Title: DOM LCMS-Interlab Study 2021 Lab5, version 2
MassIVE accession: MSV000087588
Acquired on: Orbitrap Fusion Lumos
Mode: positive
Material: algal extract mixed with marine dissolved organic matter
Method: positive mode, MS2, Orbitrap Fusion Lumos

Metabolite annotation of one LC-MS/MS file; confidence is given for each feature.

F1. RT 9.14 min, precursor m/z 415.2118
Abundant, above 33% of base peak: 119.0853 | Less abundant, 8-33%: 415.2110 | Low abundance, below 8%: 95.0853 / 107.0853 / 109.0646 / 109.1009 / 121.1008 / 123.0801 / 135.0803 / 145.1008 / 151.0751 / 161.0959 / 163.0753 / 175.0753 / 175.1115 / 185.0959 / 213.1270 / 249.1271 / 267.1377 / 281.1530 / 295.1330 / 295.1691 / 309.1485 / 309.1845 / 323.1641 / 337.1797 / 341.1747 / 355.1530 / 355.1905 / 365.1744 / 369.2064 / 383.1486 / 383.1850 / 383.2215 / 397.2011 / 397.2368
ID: Composition C24H31O6+; not identified further. (p = 1.00).
Peak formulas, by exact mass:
  415.2110 C24H31O6+ precursor
  397.2011 C24H29O5+ loss of H2O
  383.1850 C23H27O5+ loss of CH4O
  355.1905 C22H27O4+ loss of C2H4O2
  337.1797 C22H25O3+ loss of C2H6O3
  323.1641 C21H23O3+ loss of C3H8O3
  119.0853 C9H11+

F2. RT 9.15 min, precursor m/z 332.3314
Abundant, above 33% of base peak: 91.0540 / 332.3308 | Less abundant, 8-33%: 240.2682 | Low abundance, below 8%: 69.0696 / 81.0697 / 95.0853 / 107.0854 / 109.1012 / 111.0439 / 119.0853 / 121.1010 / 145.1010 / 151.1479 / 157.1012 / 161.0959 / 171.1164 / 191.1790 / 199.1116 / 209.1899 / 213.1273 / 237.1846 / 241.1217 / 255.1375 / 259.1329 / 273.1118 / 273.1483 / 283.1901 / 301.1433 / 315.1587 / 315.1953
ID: [M]+ of C23H42N: Benzyl-dimethyl-tetradecylammonium, CCCCCCCCCCCCCC[N+](C)(C)Cc1ccccc1, or an isomer much like it. Likely class: Benzene and substituted derivatives. (p = 0.92).
Candidates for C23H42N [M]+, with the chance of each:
  Benzyl-dimethyl-tetradecylammonium, CCCCCCCCCCCCCC[N+](C)(C)Cc1ccccc1, p=0.92
  not listed, p=0.08
Peak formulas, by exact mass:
  332.3308 C23H42N+ precursor
  240.2682 C16H34N+ loss of C7H8
  91.0540 C7H7+

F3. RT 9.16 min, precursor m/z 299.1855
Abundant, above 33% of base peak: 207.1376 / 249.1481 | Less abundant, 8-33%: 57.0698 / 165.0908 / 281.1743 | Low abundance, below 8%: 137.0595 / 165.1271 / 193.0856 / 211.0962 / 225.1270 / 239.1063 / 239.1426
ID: Composition C16H27O5+; not identified further. (p = 1.00).
Peak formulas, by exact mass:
  281.1743 C16H25O4+ loss of H2O
  249.1481 C15H21O3+ loss of CH6O2
  207.1376 C13H19O2+ loss of C3H8O3
  165.1271 C11H17O+
  165.0908 C10H13O2+
  57.0698 C4H9+

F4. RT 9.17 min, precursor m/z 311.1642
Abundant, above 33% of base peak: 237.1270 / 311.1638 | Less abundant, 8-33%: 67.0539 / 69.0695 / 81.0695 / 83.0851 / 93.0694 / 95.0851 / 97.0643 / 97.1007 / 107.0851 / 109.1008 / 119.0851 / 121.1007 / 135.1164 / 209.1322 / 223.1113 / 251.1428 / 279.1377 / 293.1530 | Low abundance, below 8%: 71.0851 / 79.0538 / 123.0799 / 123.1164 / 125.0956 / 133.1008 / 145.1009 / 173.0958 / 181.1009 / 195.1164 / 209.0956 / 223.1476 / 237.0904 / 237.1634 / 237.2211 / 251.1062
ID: Composition C20H23O3+; not identified further. (p = 0.97).
Peak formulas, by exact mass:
  311.1638 C20H23O3+ precursor
  293.1530 C20H21O2+ loss of H2O
  279.1377 C19H19O2+ loss of CH4O
  251.1428 C18H19O+ loss of C2H4O2
  251.1062 C17H15O2+ loss of C3H8O
  237.1634 C18H21+ loss of C2H2O3
  237.1270 C17H17O+ loss of C3H6O2
  237.0904 C16H13O2+ loss of C4H10O
  223.1476 C17H19+ loss of C3H4O3
  223.1113 C16H15O+ loss of C4H8O2
  209.1322 C16H17+
  209.0956 C15H13O+
  195.1164 C15H15+
  181.1009 C14H13+
  173.0958 C12H13O+
  145.1009 C11H13+
  135.1164 C10H15+
  133.1008 C10H13+
  125.0956 C8H13O+
  123.1164 C9H15+
  123.0799 C8H11O+
  121.1007 C9H13+
  119.0851 C9H11+
  109.1008 C8H13+
  107.0851 C8H11+
  97.1007 C7H13+
  97.0643 C6H9O+
  95.0851 C7H11+
  93.0694 C7H9+
  83.0851 C6H11+
  81.0695 C6H9+
  79.0538 C6H7+
  71.0851 C5H11+
  69.0695 C5H9+
  67.0539 C5H7+

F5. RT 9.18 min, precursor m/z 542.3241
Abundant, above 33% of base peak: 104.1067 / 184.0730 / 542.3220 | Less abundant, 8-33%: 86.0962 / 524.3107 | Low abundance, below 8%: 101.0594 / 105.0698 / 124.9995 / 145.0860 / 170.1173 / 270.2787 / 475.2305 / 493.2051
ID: Level 3: LPC 20:5 | C28H48NO7P | [M+H]+.
Peak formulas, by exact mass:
  542.3220 C28H49NO7P+ precursor
  184.0730 C5H15NO4P+
  104.1067 C5H14NO+
  86.0962 C5H12N+

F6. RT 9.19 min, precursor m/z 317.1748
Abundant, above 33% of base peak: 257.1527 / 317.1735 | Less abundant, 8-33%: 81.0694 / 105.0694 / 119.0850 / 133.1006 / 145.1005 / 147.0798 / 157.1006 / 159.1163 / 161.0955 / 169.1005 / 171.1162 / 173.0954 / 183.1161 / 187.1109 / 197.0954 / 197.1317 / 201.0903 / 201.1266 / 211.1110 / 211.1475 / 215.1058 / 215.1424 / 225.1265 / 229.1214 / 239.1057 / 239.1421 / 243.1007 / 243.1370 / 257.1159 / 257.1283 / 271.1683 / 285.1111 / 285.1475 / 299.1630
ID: Composition C19H25O4+; not identified further. (p = 1.00).
Peak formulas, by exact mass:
  317.1735 C19H25O4+ precursor
  299.1630 C19H23O3+ loss of H2O
  285.1475 C18H21O3+ loss of CH4O
  271.1683 C18H23O2+ loss of CH2O2
  257.1527 C17H21O2+ loss of C2H4O2
  257.1159 C16H17O3+ loss of C3H8O
  243.1370 C16H19O2+ loss of C3H6O2
  243.1007 C15H15O3+ loss of C4H10O
  239.1421 C17H19O+ loss of C2H6O3
  239.1057 C16H15O2+ loss of C3H10O2
  229.1214 C15H17O2+ loss of C4H8O2
  225.1265 C16H17O+ loss of C3H8O3
  215.1424 C15H19O+
  215.1058 C14H15O2+
  211.1475 C16H19+
  211.1110 C15H15O+
  201.1266 C14H17O+
  201.0903 C13H13O2+
  197.1317 C15H17+
  197.0954 C14H13O+
  187.1109 C13H15O+
  183.1161 C14H15+
  173.0954 C12H13O+
  171.1162 C13H15+
  169.1005 C13H13+
  161.0955 C11H13O+
  159.1163 C12H15+
  157.1006 C12H13+
  147.0798 C10H11O+
  145.1005 C11H13+
  133.1006 C10H13+
  119.0850 C9H11+
  105.0694 C8H9+
  81.0694 C6H9+

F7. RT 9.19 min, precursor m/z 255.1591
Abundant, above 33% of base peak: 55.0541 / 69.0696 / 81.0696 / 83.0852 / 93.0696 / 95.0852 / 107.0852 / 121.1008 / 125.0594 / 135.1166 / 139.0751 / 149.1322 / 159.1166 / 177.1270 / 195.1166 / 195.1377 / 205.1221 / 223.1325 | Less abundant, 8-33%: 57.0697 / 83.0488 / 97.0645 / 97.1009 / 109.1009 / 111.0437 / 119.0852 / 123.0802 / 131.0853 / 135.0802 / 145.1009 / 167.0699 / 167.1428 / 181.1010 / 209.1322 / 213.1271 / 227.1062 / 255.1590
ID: Composition C14H23O4+; not identified further. Possibly formed in the source. (p = 0.99).
Peak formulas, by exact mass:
  255.1590 C14H23O4+ precursor
  223.1325 C13H19O3+ loss of CH4O
  205.1221 C13H17O2+ loss of CH6O2
  195.1377 C12H19O2+ loss of C2H4O2
  177.1270 C12H17O+ loss of C2H6O3
  167.1428 C11H19O+ loss of C3H4O3
  167.0699 C9H11O3+ loss of C5H12O
  159.1166 C12H15+ loss of C2H8O4
  149.1322 C11H17+
  145.1009 C11H13+
  139.0751 C8H11O2+
  135.1166 C10H15+
  135.0802 C9H11O+
  131.0853 C10H11+
  125.0594 C7H9O2+
  123.0802 C8H11O+
  121.1008 C9H13+
  119.0852 C9H11+
  111.0437 C6H7O2+
  109.1009 C8H13+
  107.0852 C8H11+
  97.1009 C7H13+
  97.0645 C6H9O+
  95.0852 C7H11+
  93.0696 C7H9+
  83.0852 C6H11+
  83.0488 C5H7O+
  81.0696 C6H9+
  69.0696 C5H9+
  57.0697 C4H9+
  55.0541 C4H7+

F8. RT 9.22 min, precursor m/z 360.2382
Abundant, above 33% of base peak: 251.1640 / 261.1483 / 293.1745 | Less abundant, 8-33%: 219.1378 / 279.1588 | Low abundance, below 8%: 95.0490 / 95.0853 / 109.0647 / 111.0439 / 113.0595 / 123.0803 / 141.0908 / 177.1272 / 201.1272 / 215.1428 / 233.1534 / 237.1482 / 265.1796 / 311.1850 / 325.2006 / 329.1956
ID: C18H34NO6+; most likely C18H30O6 as [M+NH4]+. No structure assigned. (p = 1.00).
Peak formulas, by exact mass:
  325.2006 C18H29O5+ loss of H2O + NH3
  311.1850 C17H27O5+ loss of CH7NO
  293.1745 C17H25O4+ loss of CH9NO2
  279.1588 C16H23O4+ loss of C2H11NO2
  261.1483 C16H21O3+ loss of C2H13NO3
  251.1640 C15H23O3+
  233.1534 C15H21O2+
  95.0490 C6H7O+
